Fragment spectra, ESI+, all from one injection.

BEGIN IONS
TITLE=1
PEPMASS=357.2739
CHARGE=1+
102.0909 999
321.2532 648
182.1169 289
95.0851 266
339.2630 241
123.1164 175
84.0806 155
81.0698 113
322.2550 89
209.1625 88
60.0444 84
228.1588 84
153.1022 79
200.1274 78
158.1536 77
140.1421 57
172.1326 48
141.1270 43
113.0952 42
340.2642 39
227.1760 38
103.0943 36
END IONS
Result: Ion C19H37N2O4+, likely [M+H]+ of C19H36N2O4; structure open. Elutes at 8.0 min.
Assigned peaks: 60.0444 C2H6NO+ | 81.0698 C6H9+ | 84.0806 C5H10N+ | 95.0851 C7H11+ | 102.0909 C5H12NO+ | 113.0952 C7H13O+ | 123.1164 C9H15+ | 140.1421 C9H18N+ | 141.1270 C9H17O+ | 153.1022 C8H13N2O+ | 158.1536 C9H20NO+ | 172.1326 C9H18NO2+ | 182.1169 C10H16NO2+ | 200.1274 C10H18NO3+ | 209.1625 C12H21N2O+ | 228.1588 C12H22NO3+ | 321.2532 C19H33N2O2+ | 339.2630 C19H35N2O3+

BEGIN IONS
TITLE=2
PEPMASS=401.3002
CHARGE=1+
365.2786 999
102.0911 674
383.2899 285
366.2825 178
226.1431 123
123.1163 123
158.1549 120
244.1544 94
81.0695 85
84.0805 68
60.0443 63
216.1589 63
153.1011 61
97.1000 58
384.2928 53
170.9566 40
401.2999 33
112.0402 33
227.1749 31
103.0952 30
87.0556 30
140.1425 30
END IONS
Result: Ion C21H41N2O5+, likely [M+H]+ of C21H40N2O5; structure open. Elutes at 8.1 min.
Assigned peaks: 60.0443 C2H6NO+ | 81.0695 C6H9+ | 84.0805 C5H10N+ | 97.1000 C7H13+ | 102.0911 C5H12NO+ | 123.1163 C9H15+ | 153.1011 C8H13N2O+ | 158.1549 C9H20NO+ | 216.1589 C11H22NO3+ | 226.1431 C12H20NO3+ | 244.1544 C12H22NO4+ | 365.2786 C21H37N2O3+ | 383.2899 C21H39N2O4+ | 401.2999 precursor

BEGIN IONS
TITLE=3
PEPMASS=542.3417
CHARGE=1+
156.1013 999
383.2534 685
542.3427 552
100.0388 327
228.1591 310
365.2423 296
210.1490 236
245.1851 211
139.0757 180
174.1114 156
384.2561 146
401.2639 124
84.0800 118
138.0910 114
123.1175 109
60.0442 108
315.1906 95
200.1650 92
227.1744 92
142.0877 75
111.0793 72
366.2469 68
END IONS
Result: Ion C27H48N3O8+, likely [M+H]+ of C27H47N3O8; structure open. Elutes at 8.0 min.
Assigned peaks: 60.0442 C2H6NO+ | 84.0800 C5H10N+ | 100.0388 C4H6NO2+ | 111.0793 C7H11O+ | 123.1175 C9H15+ | 138.0910 C8H12NO+ | 139.0757 C8H11O2+ | 156.1013 C8H14NO2+ | 174.1114 C8H16NO3+ | 200.1650 C11H22NO2+ | 210.1490 C12H20NO2+ | 227.1744 C12H23N2O2+ | 228.1591 C12H22NO3+ | 245.1851 C12H25N2O3+ | 315.1906 C15H27N2O5+ | 365.2423 C20H33N2O4+ | 383.2534 C20H35N2O5+ | 401.2639 C20H37N2O6+ | 542.3427 precursor

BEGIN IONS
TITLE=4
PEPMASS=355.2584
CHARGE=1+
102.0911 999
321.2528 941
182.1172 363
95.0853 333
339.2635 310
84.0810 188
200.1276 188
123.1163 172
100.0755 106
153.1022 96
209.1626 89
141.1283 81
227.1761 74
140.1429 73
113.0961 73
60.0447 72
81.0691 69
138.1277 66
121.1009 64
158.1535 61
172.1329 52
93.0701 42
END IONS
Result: Tentative composition C19H35N2O4+. Elutes at 8.0 min.
Assigned peaks: 60.0447 C2H6NO+ | 81.0691 C6H9+ | 84.0810 C5H10N+ | 93.0701 C7H9+ | 95.0853 C7H11+ | 100.0755 C5H10NO+ | 102.0911 C5H12NO+ | 113.0961 C7H13O+ | 121.1009 C9H13+ | 123.1163 C9H15+ | 138.1277 C9H16N+ | 140.1429 C9H18N+ | 141.1283 C9H17O+ | 153.1022 C8H13N2O+ | 158.1535 C9H20NO+ | 172.1329 C9H18NO2+ | 182.1172 C10H16NO2+ | 200.1276 C10H18NO3+ | 209.1626 C12H21N2O+ | 227.1761 C12H23N2O2+

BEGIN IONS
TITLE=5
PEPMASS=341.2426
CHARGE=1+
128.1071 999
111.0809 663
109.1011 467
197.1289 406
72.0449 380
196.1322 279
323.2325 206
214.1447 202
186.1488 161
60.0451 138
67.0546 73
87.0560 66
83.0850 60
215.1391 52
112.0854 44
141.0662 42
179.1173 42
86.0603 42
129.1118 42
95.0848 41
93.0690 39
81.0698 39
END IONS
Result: Ion C18H33N2O4+, likely [M+H]+ of C18H32N2O4; structure open. Elutes at 8.0 min.
Assigned peaks: 60.0451 C2H6NO+ | 67.0546 C5H7+ | 72.0449 C3H6NO+ | 83.0850 C6H11+ | 86.0603 C4H8NO+ | 87.0560 C3H7N2O+ | 95.0848 C7H11+ | 109.1011 C8H13+ | 111.0809 C7H11O+ | 128.1071 C7H14NO+ | 141.0662 C6H9N2O2+ | 179.1173 C10H15N2O+ | 186.1488 C10H20NO2+ | 196.1322 C11H18NO2+ | 197.1289 C10H17N2O2+ | 214.1447 C11H20NO3+ | 215.1391 C10H19N2O3+ | 323.2325 C18H31N2O3+

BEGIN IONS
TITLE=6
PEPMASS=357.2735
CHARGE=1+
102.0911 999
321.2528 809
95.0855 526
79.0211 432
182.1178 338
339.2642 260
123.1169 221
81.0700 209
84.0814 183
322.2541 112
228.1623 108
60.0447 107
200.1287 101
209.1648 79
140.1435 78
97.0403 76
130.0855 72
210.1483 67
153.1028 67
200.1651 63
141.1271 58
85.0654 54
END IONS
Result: Ion C19H37N2O4+, likely [M+H]+ of C19H36N2O4; structure open. Elutes at 8.0 min.
Assigned peaks: 60.0447 C2H6NO+ | 81.0700 C6H9+ | 84.0814 C5H10N+ | 85.0654 C5H9O+ | 95.0855 C7H11+ | 97.0403 C4H5N2O+ | 102.0911 C5H12NO+ | 123.1169 C9H15+ | 130.0855 C6H12NO2+ | 140.1435 C9H18N+ | 141.1271 C9H17O+ | 153.1028 C8H13N2O+ | 182.1178 C10H16NO2+ | 200.1287 C10H18NO3+ | 200.1651 C11H22NO2+ | 209.1648 C12H21N2O+ | 210.1483 C12H20NO2+ | 321.2528 C19H33N2O2+ | 339.2642 C19H35N2O3+

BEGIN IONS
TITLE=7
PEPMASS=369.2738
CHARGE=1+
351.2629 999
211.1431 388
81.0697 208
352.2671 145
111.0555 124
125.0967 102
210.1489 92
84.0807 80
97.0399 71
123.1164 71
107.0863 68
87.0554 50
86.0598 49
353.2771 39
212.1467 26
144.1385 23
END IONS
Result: Composition C20H37N2O4+; not identified further. Elutes at 8.1 min.
Assigned peaks: 81.0697 C6H9+ | 84.0807 C5H10N+ | 86.0598 C4H8NO+ | 87.0554 C3H7N2O+ | 97.0399 C4H5N2O+ | 107.0863 C8H11+ | 111.0555 C5H7N2O+ | 123.1164 C9H15+ | 125.0967 C8H13O+ | 210.1489 C12H20NO2+ | 211.1431 C11H19N2O2+ | 351.2629 C20H35N2O3+

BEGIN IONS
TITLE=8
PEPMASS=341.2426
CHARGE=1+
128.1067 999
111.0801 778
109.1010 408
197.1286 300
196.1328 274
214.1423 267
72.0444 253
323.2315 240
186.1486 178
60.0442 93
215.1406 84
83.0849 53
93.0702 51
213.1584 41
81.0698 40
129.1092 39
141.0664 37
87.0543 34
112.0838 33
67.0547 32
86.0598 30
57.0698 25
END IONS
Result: Ion C18H33N2O4+, likely [M+H]+ of C18H32N2O4; structure open. Elutes at 8.0 min.
Assigned peaks: 60.0442 C2H6NO+ | 72.0444 C3H6NO+ | 81.0698 C6H9+ | 83.0849 C6H11+ | 93.0702 C7H9+ | 109.1010 C8H13+ | 111.0801 C7H11O+ | 128.1067 C7H14NO+ | 186.1486 C10H20NO2+ | 196.1328 C11H18NO2+ | 197.1286 C10H17N2O2+ | 213.1584 C11H21N2O2+ | 214.1423 C11H20NO3+ | 323.2315 C18H31N2O3+

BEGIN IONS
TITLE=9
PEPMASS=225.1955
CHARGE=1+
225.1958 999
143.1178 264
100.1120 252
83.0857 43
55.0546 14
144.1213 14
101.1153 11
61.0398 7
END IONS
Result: Dicyclohexylurea, O=C(NC1CCCCC1)NC1CCCCC1; C13H24N2O, [M+H]+. No standard was run. Class: Organic carbonic acids and derivatives. Elutes at 8.0 min.
Possible structures for C13H24N2O [M+H]+ (probability): Dicyclohexylurea, O=C(NC1CCCCC1)NC1CCCCC1: 0.96 | other: 0.04
Assigned peaks: 55.0546 C4H7+ | 83.0857 C6H11+ | 100.1120 C6H14N+ | 143.1178 C7H15N2O+ | 225.1958 precursor

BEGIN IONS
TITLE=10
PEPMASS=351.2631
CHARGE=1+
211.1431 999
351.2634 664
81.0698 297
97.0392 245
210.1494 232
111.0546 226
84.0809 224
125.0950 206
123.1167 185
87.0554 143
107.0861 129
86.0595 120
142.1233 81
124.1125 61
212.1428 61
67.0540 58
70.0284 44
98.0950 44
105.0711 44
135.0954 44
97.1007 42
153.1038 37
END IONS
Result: Composition C20H35N2O3+; not identified further. This ion alone may not settle the call. Elutes at 8.0 min.
Assigned peaks: 67.0540 C5H7+ | 70.0284 C3H4NO+ | 81.0698 C6H9+ | 84.0809 C5H10N+ | 86.0595 C4H8NO+ | 87.0554 C3H7N2O+ | 97.0392 C4H5N2O+ | 97.1007 C7H13+ | 98.0950 C6H12N+ | 105.0711 C8H9+ | 107.0861 C8H11+ | 111.0546 C5H7N2O+ | 123.1167 C9H15+ | 124.1125 C8H14N+ | 125.0950 C8H13O+ | 142.1233 C8H16NO+ | 210.1494 C12H20NO2+ | 211.1431 C11H19N2O2+ | 351.2634 precursor

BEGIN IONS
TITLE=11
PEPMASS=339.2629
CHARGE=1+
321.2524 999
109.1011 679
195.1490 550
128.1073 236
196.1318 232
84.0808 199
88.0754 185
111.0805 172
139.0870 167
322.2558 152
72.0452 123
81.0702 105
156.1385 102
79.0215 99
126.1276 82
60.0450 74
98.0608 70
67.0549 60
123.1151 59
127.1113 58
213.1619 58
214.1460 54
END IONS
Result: Composition C19H35N2O3+; not identified further. Elutes at 8.1 min.
Assigned peaks: 60.0450 C2H6NO+ | 67.0549 C5H7+ | 72.0452 C3H6NO+ | 81.0702 C6H9+ | 84.0808 C5H10N+ | 88.0754 C4H10NO+ | 98.0608 C5H8NO+ | 109.1011 C8H13+ | 111.0805 C7H11O+ | 123.1151 C9H15+ | 126.1276 C8H16N+ | 127.1113 C8H15O+ | 128.1073 C7H14NO+ | 139.0870 C7H11N2O+ | 156.1385 C9H18NO+ | 195.1490 C11H19N2O+ | 196.1318 C11H18NO2+ | 213.1619 C16H21+ | 321.2524 C19H33N2O2+

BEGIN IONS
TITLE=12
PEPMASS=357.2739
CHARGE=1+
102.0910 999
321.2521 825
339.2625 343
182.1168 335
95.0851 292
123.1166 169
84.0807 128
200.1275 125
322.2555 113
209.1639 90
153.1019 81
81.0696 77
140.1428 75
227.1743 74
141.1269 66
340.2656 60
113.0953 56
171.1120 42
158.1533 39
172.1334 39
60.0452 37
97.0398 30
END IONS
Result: Ion C19H37N2O4+, likely [M+H]+ of C19H36N2O4; structure open. Elutes at 8.0 min.
Assigned peaks: 81.0696 C6H9+ | 84.0807 C5H10N+ | 95.0851 C7H11+ | 102.0910 C5H12NO+ | 113.0953 C7H13O+ | 123.1166 C9H15+ | 140.1428 C9H18N+ | 141.1269 C9H17O+ | 153.1019 C8H13N2O+ | 171.1120 C8H15N2O2+ | 182.1168 C10H16NO2+ | 200.1275 C10H18NO3+ | 209.1639 C12H21N2O+ | 227.1743 C12H23N2O2+ | 321.2521 C19H33N2O2+ | 339.2625 C19H35N2O3+

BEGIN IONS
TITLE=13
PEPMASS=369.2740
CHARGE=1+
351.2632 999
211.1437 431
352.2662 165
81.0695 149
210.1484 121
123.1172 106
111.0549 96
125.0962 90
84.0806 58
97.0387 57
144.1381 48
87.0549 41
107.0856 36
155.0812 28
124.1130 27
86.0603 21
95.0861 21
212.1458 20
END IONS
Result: Composition C20H37N2O4+; not identified further. Elutes at 8.0 min.
Assigned peaks: 81.0695 C6H9+ | 84.0806 C5H10N+ | 87.0549 C3H7N2O+ | 97.0387 C4H5N2O+ | 111.0549 C5H7N2O+ | 123.1172 C9H15+ | 125.0962 C8H13O+ | 144.1381 C8H18NO+ | 210.1484 C12H20NO2+ | 211.1437 C11H19N2O2+ | 351.2632 C20H35N2O3+

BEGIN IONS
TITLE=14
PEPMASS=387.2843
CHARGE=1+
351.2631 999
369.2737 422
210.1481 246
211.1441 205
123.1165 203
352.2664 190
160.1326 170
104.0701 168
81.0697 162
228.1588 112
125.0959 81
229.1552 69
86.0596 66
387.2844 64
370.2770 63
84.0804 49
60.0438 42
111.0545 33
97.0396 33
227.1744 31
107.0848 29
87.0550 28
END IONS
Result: Composition C20H39N2O5+; not identified further. This ion alone may not settle the call. Elutes at 8.0 min.
Assigned peaks: 60.0438 C2H6NO+ | 81.0697 C6H9+ | 84.0804 C5H10N+ | 86.0596 C4H8NO+ | 104.0701 C4H10NO2+ | 123.1165 C9H15+ | 125.0959 C8H13O+ | 160.1326 C8H18NO2+ | 210.1481 C12H20NO2+ | 211.1441 C11H19N2O2+ | 228.1588 C12H22NO3+ | 229.1552 C11H21N2O3+ | 351.2631 C20H35N2O3+ | 369.2737 C20H37N2O4+ | 387.2844 precursor

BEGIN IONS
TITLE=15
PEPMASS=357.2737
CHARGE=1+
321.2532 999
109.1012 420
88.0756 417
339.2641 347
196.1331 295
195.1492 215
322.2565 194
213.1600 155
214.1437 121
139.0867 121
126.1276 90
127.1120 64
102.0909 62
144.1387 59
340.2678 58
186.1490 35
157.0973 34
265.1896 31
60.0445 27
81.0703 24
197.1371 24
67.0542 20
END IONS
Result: Ion C19H37N2O4+, likely [M+H]+ of C19H36N2O4; structure open. Class: Carboxylic acids and derivatives. Elutes at 8.1 min.
Assigned peaks: 88.0756 C4H10NO+ | 102.0909 C5H12NO+ | 109.1012 C8H13+ | 126.1276 C8H16N+ | 127.1120 C8H15O+ | 139.0867 C7H11N2O+ | 144.1387 C8H18NO+ | 195.1492 C11H19N2O+ | 196.1331 C11H18NO2+ | 213.1600 C11H21N2O2+ | 214.1437 C11H20NO3+ | 321.2532 C19H33N2O2+ | 339.2641 C19H35N2O3+

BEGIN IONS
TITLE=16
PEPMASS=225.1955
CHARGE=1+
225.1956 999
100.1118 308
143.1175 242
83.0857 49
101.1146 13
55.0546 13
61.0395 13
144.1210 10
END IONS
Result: Dicyclohexylurea, O=C(NC1CCCCC1)NC1CCCCC1; C13H24N2O, [M+H]+. No standard was run. Class: Organic carbonic acids and derivatives. Elutes at 8.0 min.
Possible structures for C13H24N2O [M+H]+ (probability): Dicyclohexylurea, O=C(NC1CCCCC1)NC1CCCCC1: 0.97 | other: 0.03
Assigned peaks: 55.0546 C4H7+ | 83.0857 C6H11+ | 100.1118 C6H14N+ | 143.1175 C7H15N2O+ | 225.1956 precursor

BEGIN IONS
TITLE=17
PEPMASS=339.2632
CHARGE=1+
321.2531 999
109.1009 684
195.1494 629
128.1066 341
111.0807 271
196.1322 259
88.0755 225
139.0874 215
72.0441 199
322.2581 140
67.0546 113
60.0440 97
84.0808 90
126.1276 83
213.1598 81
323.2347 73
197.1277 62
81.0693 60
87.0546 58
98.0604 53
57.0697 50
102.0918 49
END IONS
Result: Composition C19H35N2O3+; not identified further. Elutes at 8.1 min.
Assigned peaks: 57.0697 C4H9+ | 60.0440 C2H6NO+ | 67.0546 C5H7+ | 72.0441 C3H6NO+ | 81.0693 C6H9+ | 84.0808 C5H10N+ | 87.0546 C3H7N2O+ | 88.0755 C4H10NO+ | 98.0604 C5H8NO+ | 102.0918 C5H12NO+ | 109.1009 C8H13+ | 111.0807 C7H11O+ | 126.1276 C8H16N+ | 128.1066 C7H14NO+ | 139.0874 C7H11N2O+ | 195.1494 C11H19N2O+ | 196.1322 C11H18NO2+ | 197.1277 C10H17N2O2+ | 213.1598 C11H21N2O2+ | 321.2531 C19H33N2O2+ | 323.2347 C18H31N2O3+

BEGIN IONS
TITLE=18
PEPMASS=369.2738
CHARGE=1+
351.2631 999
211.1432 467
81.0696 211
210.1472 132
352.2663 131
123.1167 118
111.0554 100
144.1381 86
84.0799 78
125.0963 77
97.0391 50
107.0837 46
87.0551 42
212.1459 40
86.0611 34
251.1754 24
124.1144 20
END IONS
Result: Composition C20H37N2O4+; not identified further. Elutes at 8.0 min.
Assigned peaks: 81.0696 C6H9+ | 84.0799 C5H10N+ | 87.0551 C3H7N2O+ | 97.0391 C4H5N2O+ | 111.0554 C5H7N2O+ | 123.1167 C9H15+ | 125.0963 C8H13O+ | 144.1381 C8H18NO+ | 210.1472 C12H20NO2+ | 211.1432 C11H19N2O2+ | 351.2631 C20H35N2O3+

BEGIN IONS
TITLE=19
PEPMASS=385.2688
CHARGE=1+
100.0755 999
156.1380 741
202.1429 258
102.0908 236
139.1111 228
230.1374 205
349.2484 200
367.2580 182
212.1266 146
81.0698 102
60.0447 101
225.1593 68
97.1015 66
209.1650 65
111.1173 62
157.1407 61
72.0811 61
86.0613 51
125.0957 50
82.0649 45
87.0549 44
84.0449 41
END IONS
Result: Composition C20H37N2O5+; not identified further. Elutes at 7.9 min.
Assigned peaks: 60.0447 C2H6NO+ | 72.0811 C4H10N+ | 81.0698 C6H9+ | 82.0649 C5H8N+ | 84.0449 C4H6NO+ | 86.0613 C4H8NO+ | 87.0549 C3H7N2O+ | 97.1015 C7H13+ | 100.0755 C5H10NO+ | 102.0908 C5H12NO+ | 111.1173 C8H15+ | 125.0957 C8H13O+ | 139.1111 C9H15O+ | 156.1380 C9H18NO+ | 202.1429 C10H20NO3+ | 209.1650 C12H21N2O+ | 212.1266 C11H18NO3+ | 225.1593 C12H21N2O2+ | 230.1374 C11H20NO4+ | 349.2484 C20H33N2O3+ | 367.2580 C20H35N2O4+

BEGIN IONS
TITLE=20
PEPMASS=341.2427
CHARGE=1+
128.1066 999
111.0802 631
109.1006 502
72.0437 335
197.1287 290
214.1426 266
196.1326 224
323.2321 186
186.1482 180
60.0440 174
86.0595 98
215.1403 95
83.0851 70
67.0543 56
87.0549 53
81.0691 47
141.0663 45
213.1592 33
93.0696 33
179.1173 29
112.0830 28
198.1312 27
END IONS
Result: Ion C18H33N2O4+, likely [M+H]+ of C18H32N2O4; structure open. Elutes at 8.0 min.
Assigned peaks: 60.0440 C2H6NO+ | 67.0543 C5H7+ | 72.0437 C3H6NO+ | 81.0691 C6H9+ | 83.0851 C6H11+ | 86.0595 C4H8NO+ | 87.0549 C3H7N2O+ | 109.1006 C8H13+ | 111.0802 C7H11O+ | 128.1066 C7H14NO+ | 141.0663 C6H9N2O2+ | 186.1482 C10H20NO2+ | 196.1326 C11H18NO2+ | 197.1287 C10H17N2O2+ | 214.1426 C11H20NO3+ | 215.1403 C10H19N2O3+ | 323.2321 C18H31N2O3+

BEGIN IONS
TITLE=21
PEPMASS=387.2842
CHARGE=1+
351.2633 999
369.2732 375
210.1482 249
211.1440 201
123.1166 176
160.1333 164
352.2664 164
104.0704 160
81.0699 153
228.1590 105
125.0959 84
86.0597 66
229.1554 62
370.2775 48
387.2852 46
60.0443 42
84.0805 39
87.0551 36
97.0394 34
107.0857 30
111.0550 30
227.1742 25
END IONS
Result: Composition C20H39N2O5+; not identified further. This ion alone may not settle the call. Elutes at 8.0 min.
Assigned peaks: 60.0443 C2H6NO+ | 81.0699 C6H9+ | 86.0597 C4H8NO+ | 104.0704 C4H10NO2+ | 123.1166 C9H15+ | 125.0959 C8H13O+ | 160.1333 C8H18NO2+ | 210.1482 C12H20NO2+ | 211.1440 C11H19N2O2+ | 228.1590 C12H22NO3+ | 229.1554 C11H21N2O3+ | 351.2633 C20H35N2O3+ | 369.2732 C20H37N2O4+ | 387.2852 precursor

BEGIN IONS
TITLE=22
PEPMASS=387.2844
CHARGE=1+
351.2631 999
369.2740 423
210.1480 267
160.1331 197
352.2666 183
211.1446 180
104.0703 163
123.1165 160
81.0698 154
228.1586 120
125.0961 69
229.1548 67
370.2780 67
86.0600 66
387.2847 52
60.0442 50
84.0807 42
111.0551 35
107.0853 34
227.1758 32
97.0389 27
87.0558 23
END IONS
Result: Composition C20H39N2O5+; not identified further. This ion alone may not settle the call. Elutes at 8.0 min.
Assigned peaks: 60.0442 C2H6NO+ | 81.0698 C6H9+ | 84.0807 C5H10N+ | 86.0600 C4H8NO+ | 104.0703 C4H10NO2+ | 123.1165 C9H15+ | 125.0961 C8H13O+ | 160.1331 C8H18NO2+ | 210.1480 C12H20NO2+ | 211.1446 C11H19N2O2+ | 228.1586 C12H22NO3+ | 229.1548 C11H21N2O3+ | 351.2631 C20H35N2O3+ | 369.2740 C20H37N2O4+ | 387.2847 precursor

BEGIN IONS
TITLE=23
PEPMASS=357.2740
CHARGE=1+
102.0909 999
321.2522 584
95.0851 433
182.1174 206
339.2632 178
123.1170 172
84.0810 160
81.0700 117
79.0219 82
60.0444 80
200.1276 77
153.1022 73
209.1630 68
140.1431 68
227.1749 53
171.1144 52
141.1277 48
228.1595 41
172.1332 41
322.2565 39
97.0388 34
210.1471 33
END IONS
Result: Ion C19H37N2O4+, likely [M+H]+ of C19H36N2O4; structure open. Elutes at 8.0 min.
Assigned peaks: 60.0444 C2H6NO+ | 81.0700 C6H9+ | 84.0810 C5H10N+ | 95.0851 C7H11+ | 102.0909 C5H12NO+ | 123.1170 C9H15+ | 140.1431 C9H18N+ | 141.1277 C9H17O+ | 153.1022 C8H13N2O+ | 172.1332 C9H18NO2+ | 182.1174 C10H16NO2+ | 200.1276 C10H18NO3+ | 209.1630 C12H21N2O+ | 227.1749 C12H23N2O2+ | 228.1595 C12H22NO3+ | 321.2522 C19H33N2O2+ | 339.2632 C19H35N2O3+

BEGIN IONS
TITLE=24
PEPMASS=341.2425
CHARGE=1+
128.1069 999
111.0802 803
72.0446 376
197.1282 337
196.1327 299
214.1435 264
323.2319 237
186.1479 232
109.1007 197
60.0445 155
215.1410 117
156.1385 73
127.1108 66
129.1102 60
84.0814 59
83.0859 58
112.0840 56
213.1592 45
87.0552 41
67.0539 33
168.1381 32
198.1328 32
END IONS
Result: Ion C18H33N2O4+, likely [M+H]+ of C18H32N2O4; structure open. Elutes at 8.1 min.
Assigned peaks: 60.0445 C2H6NO+ | 72.0446 C3H6NO+ | 83.0859 C6H11+ | 84.0814 C5H10N+ | 87.0552 C3H7N2O+ | 109.1007 C8H13+ | 111.0802 C7H11O+ | 127.1108 C8H15O+ | 128.1069 C7H14NO+ | 156.1385 C9H18NO+ | 186.1479 C10H20NO2+ | 196.1327 C11H18NO2+ | 197.1282 C10H17N2O2+ | 213.1592 C11H21N2O2+ | 214.1435 C11H20NO3+ | 215.1410 C15H19O+ | 323.2319 C18H31N2O3+

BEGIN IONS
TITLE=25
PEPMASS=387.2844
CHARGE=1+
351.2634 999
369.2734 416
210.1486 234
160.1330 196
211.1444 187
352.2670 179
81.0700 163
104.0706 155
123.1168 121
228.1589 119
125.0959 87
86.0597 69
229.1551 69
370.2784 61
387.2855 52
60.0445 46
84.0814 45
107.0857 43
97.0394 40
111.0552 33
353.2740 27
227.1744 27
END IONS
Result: Composition C20H39N2O5+; not identified further. This ion alone may not settle the call. Elutes at 8.0 min.
Assigned peaks: 60.0445 C2H6NO+ | 81.0700 C6H9+ | 84.0814 C5H10N+ | 86.0597 C4H8NO+ | 104.0706 C4H10NO2+ | 107.0857 C8H11+ | 123.1168 C9H15+ | 125.0959 C8H13O+ | 160.1330 C8H18NO2+ | 210.1486 C12H20NO2+ | 211.1444 C11H19N2O2+ | 228.1589 C12H22NO3+ | 229.1551 C11H21N2O3+ | 351.2634 C20H35N2O3+ | 369.2734 C20H37N2O4+ | 387.2855 precursor

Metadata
Sample origin: Streptomyces coelicolor
Mass spectrometer: ESI-qQTOF Impact II
Sample: method: positive mode LC-MS/MS; genotype: heterologous expression of epn/tmc cluster; medium: A1 medium; strain: M1146-epn/tmc; extract: ethyl acetate crude extract
Dataset: Streptomyces sp. BRA-346 HeterologousExpression
